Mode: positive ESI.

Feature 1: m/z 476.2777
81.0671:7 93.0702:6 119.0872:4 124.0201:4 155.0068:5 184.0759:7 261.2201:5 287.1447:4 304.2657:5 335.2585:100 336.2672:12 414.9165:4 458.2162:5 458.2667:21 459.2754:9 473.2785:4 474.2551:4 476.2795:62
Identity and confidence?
The ion is C23H43NO7P+. Likely class: Glycerophospholipids. (p = 0.99). Elutes at 7.0 min.

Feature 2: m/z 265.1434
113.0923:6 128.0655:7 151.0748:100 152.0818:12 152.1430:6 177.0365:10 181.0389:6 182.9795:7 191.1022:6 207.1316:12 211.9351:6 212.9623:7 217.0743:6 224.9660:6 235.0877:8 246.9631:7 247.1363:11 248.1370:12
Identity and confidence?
C15H21O4+; most likely C15H20O4 as [M+H]+. No structure assigned. (p = 0.91). Elutes at 5.0 min.
Candidates for C15H20O4 [M+H]+, with the chance of each: Gamma-CEHC, Cc1c(O)cc2c(c1C)OC(C)(CCC(=O)O)CC2, p=0.45 | Cc1cc(O)c(C)c2c1OC(C)(CCC(=O)O)CC2, p=0.24 | not listed, p=0.31

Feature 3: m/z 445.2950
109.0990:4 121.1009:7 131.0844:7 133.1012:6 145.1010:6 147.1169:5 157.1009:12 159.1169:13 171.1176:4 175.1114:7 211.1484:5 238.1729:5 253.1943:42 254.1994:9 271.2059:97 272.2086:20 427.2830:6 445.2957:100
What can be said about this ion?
The ion is C27H41O5+. Likely class: Steroids and steroid derivatives. (p = 1.00). Elutes at 8.0 min.

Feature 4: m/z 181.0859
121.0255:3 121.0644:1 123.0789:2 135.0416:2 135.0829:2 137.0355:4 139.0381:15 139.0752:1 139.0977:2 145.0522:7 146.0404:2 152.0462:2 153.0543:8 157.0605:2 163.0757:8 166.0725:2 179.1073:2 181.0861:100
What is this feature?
The ion is C10H13O3+. (p = 0.96). Elutes at 5.1 min.

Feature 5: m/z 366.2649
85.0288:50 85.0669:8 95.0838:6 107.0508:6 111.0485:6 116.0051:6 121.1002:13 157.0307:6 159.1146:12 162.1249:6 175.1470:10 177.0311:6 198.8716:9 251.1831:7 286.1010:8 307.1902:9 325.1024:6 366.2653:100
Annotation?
[M+H]+ of CAR 14:3, C21H35NO4 (rule-based lipid annotation). Elutes at 5.9 min.

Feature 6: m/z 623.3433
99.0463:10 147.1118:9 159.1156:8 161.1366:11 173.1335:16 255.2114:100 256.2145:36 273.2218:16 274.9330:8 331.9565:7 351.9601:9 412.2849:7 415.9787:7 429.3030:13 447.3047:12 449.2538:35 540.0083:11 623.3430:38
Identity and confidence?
The ion is C33H51O11+. (p = 0.95). Elutes at 6.7 min.

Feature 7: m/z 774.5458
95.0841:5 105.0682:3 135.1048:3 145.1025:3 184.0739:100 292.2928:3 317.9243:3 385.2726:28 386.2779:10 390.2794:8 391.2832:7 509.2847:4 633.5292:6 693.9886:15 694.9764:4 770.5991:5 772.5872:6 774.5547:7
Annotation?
The ion is C45H77NO7P+. Likely class: Glycerophospholipids. (p = 0.94). Elutes at 13.6 min.

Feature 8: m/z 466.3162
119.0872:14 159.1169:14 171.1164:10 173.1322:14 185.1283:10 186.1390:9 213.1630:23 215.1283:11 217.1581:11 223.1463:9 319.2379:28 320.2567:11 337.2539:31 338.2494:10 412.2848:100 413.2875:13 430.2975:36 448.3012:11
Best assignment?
The ion is C26H44NO6+. (p = 1.00). Elutes at 4.8 min.

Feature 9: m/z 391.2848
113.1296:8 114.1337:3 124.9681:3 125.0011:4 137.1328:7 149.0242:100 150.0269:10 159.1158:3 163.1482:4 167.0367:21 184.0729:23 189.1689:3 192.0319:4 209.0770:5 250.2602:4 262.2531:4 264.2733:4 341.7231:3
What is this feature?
C24H39O4+; most likely C24H38O4 as [M+H]+. No structure assigned. Likely class: Benzene and substituted derivatives. (p = 0.90). Elutes at 11.8 min.

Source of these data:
Source: Homo sapiens
MS platform: maXis 4G
Preparation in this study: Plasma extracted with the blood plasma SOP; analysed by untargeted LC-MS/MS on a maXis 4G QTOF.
Clinical group: healthy
Material: blood plasma
Study: Nobel twin study blood plasma
Tags: blood, serum, twins, NAFLD, Cirrhosis
